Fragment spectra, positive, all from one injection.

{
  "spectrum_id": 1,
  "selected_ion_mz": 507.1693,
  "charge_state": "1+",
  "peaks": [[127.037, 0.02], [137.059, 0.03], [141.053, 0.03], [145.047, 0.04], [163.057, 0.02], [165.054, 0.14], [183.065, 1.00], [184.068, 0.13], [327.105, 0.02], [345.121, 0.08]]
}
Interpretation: Ion C21H31O14+, likely [M+H]+ of C21H30O14; structure open. Class: Organooxygen compounds. Confidence 0.98. RT = 2.2 min.
Peak assignments: 165.054 C9H9O3+ | 183.065 C9H11O4+ | 345.121 C15H21O9+ (loss of C6H10O5)

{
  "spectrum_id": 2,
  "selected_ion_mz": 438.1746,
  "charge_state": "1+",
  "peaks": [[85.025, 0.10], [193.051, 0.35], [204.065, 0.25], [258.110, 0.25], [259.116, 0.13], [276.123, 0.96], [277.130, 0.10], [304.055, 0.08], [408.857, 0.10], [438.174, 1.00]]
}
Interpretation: Ion formula C21H28NO9+; adduct and structure open. Confidence 0.96. RT = 2.2 min.
Peak assignments: 204.065 C11H10NO3+ | 258.110 C15H16NO3+ (loss of C6H12O6) | 259.116 C12H19O6+ (loss of C9H9NO3) | 276.123 C15H18NO4+ (loss of C6H10O5) | 438.174 C21H28NO9+ (precursor)

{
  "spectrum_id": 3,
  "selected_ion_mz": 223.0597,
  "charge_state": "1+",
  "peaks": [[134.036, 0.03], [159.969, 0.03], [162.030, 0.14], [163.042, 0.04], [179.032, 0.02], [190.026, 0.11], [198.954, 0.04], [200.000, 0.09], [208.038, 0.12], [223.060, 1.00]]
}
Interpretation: Ion formula C11H11O5+; adduct and structure open. Confidence 0.99. RT = 2.9 min.
Peak assignments: 179.032 C9H7O4+ (loss of C2H4O) | 223.060 C11H11O5+ (precursor)
Ranked candidates for C11H10O5 [M+H]+: 10% Fraxidin, COc1cc2ccc(=O)oc2c(O)c1OC | 6% Isofraxidin, COc1cc2ccc(=O)oc2c(OC)c1O | 4% Leptodactylone, COc1cc(OC)c2ccc(=O)oc2c1O | 3% 7-hydroxy-3,8-dimethoxychromen-2-one, COc1cc2ccc(O)c(OC)c2oc1=O | 77% other

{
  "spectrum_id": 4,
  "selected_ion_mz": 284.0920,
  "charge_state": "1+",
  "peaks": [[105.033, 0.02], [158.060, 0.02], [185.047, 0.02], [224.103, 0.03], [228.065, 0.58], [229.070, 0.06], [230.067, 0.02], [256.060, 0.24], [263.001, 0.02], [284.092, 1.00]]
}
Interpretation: Ion formula C16H14NO4+; adduct and structure open. Confidence 0.98. RT = 3.0 min.
Peak assignments: 228.065 C13H10NO3+ (loss of C3H4O) | 256.060 C14H10NO4+ (loss of C2H4) | 284.092 C16H14NO4+ (precursor)

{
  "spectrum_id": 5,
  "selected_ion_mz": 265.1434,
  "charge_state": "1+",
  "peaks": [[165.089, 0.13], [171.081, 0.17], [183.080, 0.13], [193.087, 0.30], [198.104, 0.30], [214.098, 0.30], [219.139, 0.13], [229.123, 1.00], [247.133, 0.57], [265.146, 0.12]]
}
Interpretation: Ion formula C15H21O4+; adduct and structure open. Confidence 1.00. RT = 3.2 min.
Peak assignments: 171.081 C12H11O+ (loss of C3H10O3) | 183.080 C13H11O+ (loss of C2H10O3) | 193.087 C11H13O3+ (loss of C4H8O) | 219.139 C14H19O2+ (loss of CH2O2) | 229.123 C15H17O2+ (loss of 2 H2O) | 247.133 C15H19O3+ (loss of H2O) | 265.146 C15H21O4+ (precursor)

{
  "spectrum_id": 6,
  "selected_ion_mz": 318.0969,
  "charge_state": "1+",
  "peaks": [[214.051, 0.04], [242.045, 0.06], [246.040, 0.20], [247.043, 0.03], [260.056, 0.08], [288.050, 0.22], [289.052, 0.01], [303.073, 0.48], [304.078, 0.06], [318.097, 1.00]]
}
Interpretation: Ion C16H16NO6+, likely [M+H]+ of C16H15NO6; structure open. Confidence 0.99. RT = 3.7 min.
Peak assignments: 214.051 C12H8NO3+ (loss of C4H8O3) | 242.045 C13H8NO4+ (loss of C3H8O2) | 246.040 C12H8NO5+ (loss of C4H8O) | 260.056 C13H10NO5+ (loss of C3H6O) | 288.050 C14H10NO6+ (loss of C2H6) | 318.097 C16H16NO6+ (precursor)

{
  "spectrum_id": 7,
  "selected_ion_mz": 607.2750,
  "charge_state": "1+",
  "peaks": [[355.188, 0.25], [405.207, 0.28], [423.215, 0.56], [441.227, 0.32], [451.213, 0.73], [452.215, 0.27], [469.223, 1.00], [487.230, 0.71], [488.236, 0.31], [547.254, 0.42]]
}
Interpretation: Ion C31H43O12+, likely [M+H]+ of C31H42O12; structure open. Confidence 0.94. RT = 3.8 min.
Peak assignments: 355.188 C22H27O4+ | 423.215 C26H31O5+ (loss of C5H12O7) | 441.227 C26H33O6+ (loss of C5H10O6) | 451.213 C20H35O11+ (loss of C11H8O) | 469.223 C27H33O7+ (loss of C4H10O5) | 487.230 C27H35O8+ (loss of C4H8O4) | 547.254 C29H39O10+ (loss of C2H4O2)

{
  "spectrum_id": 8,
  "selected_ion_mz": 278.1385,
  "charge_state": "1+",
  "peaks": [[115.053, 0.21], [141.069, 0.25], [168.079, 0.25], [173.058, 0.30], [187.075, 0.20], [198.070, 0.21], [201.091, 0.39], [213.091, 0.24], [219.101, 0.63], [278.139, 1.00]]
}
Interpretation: Ion formula C15H20NO4+; adduct and structure open. Confidence 0.95. RT = 3.9 min.
Peak assignments: 115.053 C9H7+ (loss of C6H13NO4) | 141.069 C11H9+ (loss of C4H11NO4) | 173.058 C11H9O2+ (loss of C4H11NO2) | 187.075 C12H11O2+ (loss of C3H9NO2) | 201.091 C13H13O2+ (loss of C2H7NO2) | 213.091 C14H13O2+ (loss of CH7NO2) | 219.101 C13H15O3+ (loss of C2H5NO) | 278.139 C15H20NO4+ (precursor)

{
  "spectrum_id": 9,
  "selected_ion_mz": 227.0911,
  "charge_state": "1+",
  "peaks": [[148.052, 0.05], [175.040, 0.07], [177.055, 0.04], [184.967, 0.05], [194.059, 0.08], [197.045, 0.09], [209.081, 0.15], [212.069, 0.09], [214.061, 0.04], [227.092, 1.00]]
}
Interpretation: Ion C11H15O5+, likely [M+H]+ of C11H14O5; structure open. Class: Organooxygen compounds. Confidence 0.95. RT = 4.1 min.
Peak assignments: 175.040 C10H7O3+ (loss of CH8O2) | 177.055 C10H9O3+ (loss of CH6O2) | 197.045 C9H9O5+ (loss of C2H6) | 209.081 C11H13O4+ (loss of H2O) | 227.092 C11H15O5+ (precursor)

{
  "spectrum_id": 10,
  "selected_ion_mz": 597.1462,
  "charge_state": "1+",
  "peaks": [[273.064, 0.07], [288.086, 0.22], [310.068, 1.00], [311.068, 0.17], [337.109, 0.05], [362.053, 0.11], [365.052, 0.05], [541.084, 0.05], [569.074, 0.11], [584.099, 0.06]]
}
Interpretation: Ion formula C30H26N2NaO10+; adduct and structure open. Confidence 0.96. RT = 4.2 min.
Peak assignments: 541.084 C26H18N2NaO10+ (loss of C4H8)

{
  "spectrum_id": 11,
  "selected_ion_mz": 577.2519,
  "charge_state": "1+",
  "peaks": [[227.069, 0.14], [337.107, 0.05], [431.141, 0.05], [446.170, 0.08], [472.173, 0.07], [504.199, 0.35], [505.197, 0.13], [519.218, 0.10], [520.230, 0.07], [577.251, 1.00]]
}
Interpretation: Formula C33H34F2N2O5 ([M+H]+), rings plus double bonds: 17. No structure assigned. RT = 4.2 min.
Peak assignments: 227.069 C14H11O3+ | 337.107 C20H17O5+ | 446.170 C31H22F2N+ (loss of C2H13NO5) | 472.173 C29H24F2NO3+ (loss of C4H11NO2) | 504.199 C30H28F2NO4+ (loss of C3H7NO) | 505.197 C29H27F2N2O4+ (loss of C4H8O) | 520.230 C31H32F2NO4+ (loss of C2H3NO) | 577.251 C33H35F2N2O5+ (precursor)

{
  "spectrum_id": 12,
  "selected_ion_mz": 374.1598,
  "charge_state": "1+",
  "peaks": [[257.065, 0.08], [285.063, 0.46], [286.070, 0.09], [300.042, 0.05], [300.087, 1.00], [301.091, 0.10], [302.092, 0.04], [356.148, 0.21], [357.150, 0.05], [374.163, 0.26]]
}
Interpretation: Ion C20H24NO6+, likely [M+H]+ of C20H23NO6; structure open. Class: Quinolines and derivatives. Confidence 0.96. RT = 4.3 min.
Peak assignments: 286.070 C15H12NO5+ (loss of C5H12O) | 300.087 C16H14NO5+ (loss of C4H10O) | 356.148 C20H22NO5+ (loss of H2O) | 374.163 C20H24NO6+ (precursor)

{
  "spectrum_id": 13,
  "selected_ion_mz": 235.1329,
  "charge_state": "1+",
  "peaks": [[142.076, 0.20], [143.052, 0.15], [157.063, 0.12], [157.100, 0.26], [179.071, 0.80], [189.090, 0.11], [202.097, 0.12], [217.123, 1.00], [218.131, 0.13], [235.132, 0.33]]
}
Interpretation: Ion formula C14H19O3+; adduct and structure open. Confidence 0.99. RT = 4.4 min.
Peak assignments: 157.100 C12H13+ (loss of C2H6O3) | 179.071 C10H11O3+ (loss of C4H8) | 189.090 C12H13O2+ (loss of C2H6O) | 217.123 C14H17O2+ (loss of H2O) | 235.132 C14H19O3+ (precursor)
Ranked candidates for C14H18O3 [M+H]+: 19% Stiripentol, CC(C)(C)C(O)C=Cc1ccc2c(c1)OCO2 | 6% 5-hydroxy-2,2-dimethyl-7-propyl-3H-chromen-4-one, CCCc1cc(O)c2c(c1)OC(C)(C)CC2=O | 75% other

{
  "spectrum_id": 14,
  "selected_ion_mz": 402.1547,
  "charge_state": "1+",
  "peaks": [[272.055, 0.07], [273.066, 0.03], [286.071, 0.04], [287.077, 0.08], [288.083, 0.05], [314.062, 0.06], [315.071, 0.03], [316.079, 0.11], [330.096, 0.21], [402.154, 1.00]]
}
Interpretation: Ion C21H24NO7+, likely [M+H]+ of C21H23NO7; structure open. Class: Quinolines and derivatives. Confidence 0.95. RT = 4.5 min.
Peak assignments: 272.055 C14H10NO5+ (loss of C7H14O2) | 286.071 C15H12NO5+ (loss of C6H12O2) | 316.079 C16H14NO6+ (loss of C5H10O) | 330.096 C17H16NO6+ (loss of C4H8O) | 402.154 C21H24NO7+ (precursor)

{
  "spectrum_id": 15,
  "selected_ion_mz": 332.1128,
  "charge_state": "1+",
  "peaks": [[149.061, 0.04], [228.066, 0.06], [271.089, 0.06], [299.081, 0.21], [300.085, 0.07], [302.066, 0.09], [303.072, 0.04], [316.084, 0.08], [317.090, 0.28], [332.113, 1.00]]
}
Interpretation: Ion C17H18NO6+, likely [M+H]+ of C17H17NO6; structure open. Class: Quinolines and derivatives. Confidence 0.95. RT = 5.0 min.
Peak assignments: 228.066 C13H10NO3+ (loss of C4H8O3) | 302.066 C15H12NO6+ (loss of C2H6) | 332.113 C17H18NO6+ (precursor)

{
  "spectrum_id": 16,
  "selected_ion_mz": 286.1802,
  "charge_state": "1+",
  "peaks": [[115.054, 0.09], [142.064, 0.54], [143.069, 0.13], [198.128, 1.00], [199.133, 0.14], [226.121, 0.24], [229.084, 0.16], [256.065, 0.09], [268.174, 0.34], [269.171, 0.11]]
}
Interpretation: Ion C18H24NO2+, likely [M+H]+ of C18H23NO2; structure open. Class: Indoles and derivatives. Confidence 0.94. RT = 5.9 min.
Peak assignments: 115.054 C9H7+ (loss of C9H17NO2) | 142.064 C10H8N+ (loss of C8H16O2) | 198.128 C14H16N+ (loss of C4H8O2) | 226.121 C15H16NO+ (loss of C3H8O)

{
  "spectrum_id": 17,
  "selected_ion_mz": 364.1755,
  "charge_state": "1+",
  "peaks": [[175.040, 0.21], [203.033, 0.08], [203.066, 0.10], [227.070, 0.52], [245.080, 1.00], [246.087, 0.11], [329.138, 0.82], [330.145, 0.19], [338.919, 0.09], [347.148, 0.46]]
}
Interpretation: Ion formula C19H26NO6+; adduct and structure open. Class: Coumarins and derivatives. Confidence 1.00. RT = 5.9 min.
Peak assignments: 203.033 C11H7O4+ (loss of C8H19NO2) | 245.080 C14H13O4+ (loss of C5H13NO2) | 329.138 C19H21O5+ (loss of H2O + NH3) | 347.148 C19H23O6+ (loss of NH3)

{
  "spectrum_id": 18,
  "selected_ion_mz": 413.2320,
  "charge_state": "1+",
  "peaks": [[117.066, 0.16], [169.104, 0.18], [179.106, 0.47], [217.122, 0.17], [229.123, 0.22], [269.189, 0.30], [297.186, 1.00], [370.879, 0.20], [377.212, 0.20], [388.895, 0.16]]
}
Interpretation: Ion formula C25H33O5+; adduct and structure open. Confidence 0.90. RT = 6.0 min.
Peak assignments: 179.106 C11H15O2+ | 217.122 C14H17O2+ (loss of C11H16O3) | 229.123 C15H17O2+ (loss of C10H16O3) | 269.189 C19H25O+ (loss of C6H8O4) | 297.186 C20H25O2+ (loss of C5H8O3) | 377.212 C25H29O3+ (loss of 2 H2O)

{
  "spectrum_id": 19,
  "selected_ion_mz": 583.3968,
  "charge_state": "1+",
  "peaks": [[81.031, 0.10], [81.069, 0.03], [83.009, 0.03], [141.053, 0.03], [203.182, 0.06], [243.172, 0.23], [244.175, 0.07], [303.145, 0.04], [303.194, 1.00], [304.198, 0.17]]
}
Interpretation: Ion formula C34H56NaO6+; adduct and structure open. Confidence 0.97. RT = 6.2 min.
Peak assignments: 81.031 C3H6NaO+

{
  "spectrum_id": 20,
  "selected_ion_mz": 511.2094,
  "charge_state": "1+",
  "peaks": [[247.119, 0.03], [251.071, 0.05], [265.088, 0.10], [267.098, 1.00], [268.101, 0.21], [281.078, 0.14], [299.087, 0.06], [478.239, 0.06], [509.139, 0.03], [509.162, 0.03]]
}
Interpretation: Ion formula C30H32NaO6+; adduct and structure open. Confidence 0.94. RT = 6.3 min.
Peak assignments: 251.071 C16H11O3+ | 265.088 C17H13O3+ | 267.098 C15H16NaO3+ | 299.087 C15H16NaO5+

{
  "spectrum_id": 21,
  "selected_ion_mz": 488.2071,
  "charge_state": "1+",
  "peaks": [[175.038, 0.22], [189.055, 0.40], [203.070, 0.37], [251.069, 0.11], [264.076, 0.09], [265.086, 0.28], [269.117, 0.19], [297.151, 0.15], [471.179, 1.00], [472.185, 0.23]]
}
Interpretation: Ion C29H30NO6+, likely [M+NH4]+ of C29H26O6; structure open. Confidence 0.95. RT = 6.7 min.
Peak assignments: 175.038 C10H7O3+ | 189.055 C11H9O3+ | 203.070 C12H11O3+ | 251.069 C16H11O3+ | 265.086 C17H13O3+ | 269.117 C17H17O3+ | 471.179 C29H27O6+ (loss of NH3)

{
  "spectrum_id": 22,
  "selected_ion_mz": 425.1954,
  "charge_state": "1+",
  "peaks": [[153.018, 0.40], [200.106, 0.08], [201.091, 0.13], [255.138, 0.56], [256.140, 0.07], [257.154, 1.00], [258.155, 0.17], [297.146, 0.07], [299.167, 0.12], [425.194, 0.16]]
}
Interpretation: Ion C25H29O6+, likely [M+H]+ of C25H28O6; structure open. Confidence 0.93. RT = 6.8 min.
Peak assignments: 153.018 C7H5O4+ | 201.091 C13H13O2+ | 255.138 C17H19O2+ (loss of C8H10O4) | 257.154 C17H21O2+ (loss of C8H8O4) | 297.146 C19H21O3+ (loss of C6H8O3) | 425.194 C25H29O6+ (precursor)
Ranked candidates for C25H28O6 [M+H]+: 40% Sigmoidin A, CC(C)=CCc1cc(C2CC(=O)c3c(O)cc(O)cc3O2)c(CC=C(C)C)c(O)c1O | 3% CC(C)=CCc1c(CCC(=O)c2c(O)cc(O)cc2O)cc2c(c1O)OC(C)(C)C=C2 (in silico) | 3% CC(C)=CCc1cc(C=CC(=O)c2c(O)cc(O)cc2O)c(CC=C(C)C)c(O)c1O (in silico) | 54% other

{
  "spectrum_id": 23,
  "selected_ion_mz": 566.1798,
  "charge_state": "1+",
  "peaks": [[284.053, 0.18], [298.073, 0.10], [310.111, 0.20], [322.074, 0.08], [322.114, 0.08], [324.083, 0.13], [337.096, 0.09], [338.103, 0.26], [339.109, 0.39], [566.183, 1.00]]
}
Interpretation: Ion formula C33H28NO8+; adduct and structure open. Another ion of the same compound would help confirm this. Confidence 0.94. RT = 7.7 min.
Peak assignments: 298.073 C16H12NO5+ | 338.103 C19H16NO5+ | 566.183 C33H28NO8+ (precursor)

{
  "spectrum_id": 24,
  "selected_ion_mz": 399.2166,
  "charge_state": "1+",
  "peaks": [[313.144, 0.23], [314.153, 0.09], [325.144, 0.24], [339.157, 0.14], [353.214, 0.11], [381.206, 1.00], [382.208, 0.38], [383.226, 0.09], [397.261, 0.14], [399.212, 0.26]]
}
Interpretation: Ion formula C24H31O5+; adduct and structure open. Confidence 0.93. RT = 8.5 min.
Peak assignments: 313.144 C19H21O4+ (loss of C5H10O) | 325.144 C20H21O4+ (loss of C4H10O) | 339.157 C21H23O4+ (loss of C3H8O) | 381.206 C24H29O4+ (loss of H2O) | 399.212 C24H31O5+ (precursor)

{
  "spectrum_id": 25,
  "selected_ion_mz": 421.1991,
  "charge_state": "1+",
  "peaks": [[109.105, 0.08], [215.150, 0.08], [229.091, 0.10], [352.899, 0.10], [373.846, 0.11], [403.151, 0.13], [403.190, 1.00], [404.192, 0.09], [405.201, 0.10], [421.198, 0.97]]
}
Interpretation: Ion formula C24H30NaO5+; adduct and structure open. Another ion of the same compound would help confirm this. Confidence 0.94. RT = 8.5 min.
Peak assignments: 403.190 C24H28NaO4+ (loss of H2O) | 421.198 C24H30NaO5+ (precursor)

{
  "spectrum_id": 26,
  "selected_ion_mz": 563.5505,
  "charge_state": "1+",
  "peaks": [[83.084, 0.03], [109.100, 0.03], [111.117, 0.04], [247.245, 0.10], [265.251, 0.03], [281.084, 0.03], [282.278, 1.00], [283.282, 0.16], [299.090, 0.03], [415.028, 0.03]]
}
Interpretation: Ion formula C36H71N2O2+; adduct and structure open. Class: Fatty Acyls. Confidence 1.00. RT = 9.4 min.
Peak assignments: 111.117 C8H15+ | 282.278 C18H36NO+

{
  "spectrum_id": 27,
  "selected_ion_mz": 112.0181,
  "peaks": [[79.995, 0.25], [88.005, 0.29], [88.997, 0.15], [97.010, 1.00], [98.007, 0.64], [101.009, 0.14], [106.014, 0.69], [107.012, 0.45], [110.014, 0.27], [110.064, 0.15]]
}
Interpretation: No confident match or formula. RT = 13.7 min

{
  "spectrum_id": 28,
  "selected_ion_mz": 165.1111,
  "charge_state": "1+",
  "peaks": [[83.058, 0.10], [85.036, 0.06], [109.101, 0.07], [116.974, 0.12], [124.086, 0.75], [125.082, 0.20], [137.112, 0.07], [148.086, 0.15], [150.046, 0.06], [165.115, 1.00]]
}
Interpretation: Ion formula C8H13N4+; adduct and structure open. Confidence 0.92. RT = 14.5 min.
Peak assignments: 124.086 C6H10N3+ (loss of C2H3N) | 125.082 C5H9N4+ (loss of C3H4) | 148.086 C8H10N3+ (loss of NH3) | 165.115 C8H13N4+ (precursor)

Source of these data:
Species: Citrus sinensis
Acquired on: maXis 4G
Preparation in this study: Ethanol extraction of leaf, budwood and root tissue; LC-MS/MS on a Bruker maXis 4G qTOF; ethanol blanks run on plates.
Sample metadata: disease rating: 0.5; genotype: rootstock Sour Orange; material: Roots; setting: orchard grove; strain: Parson Brown scion; extract: ethanol
Dataset: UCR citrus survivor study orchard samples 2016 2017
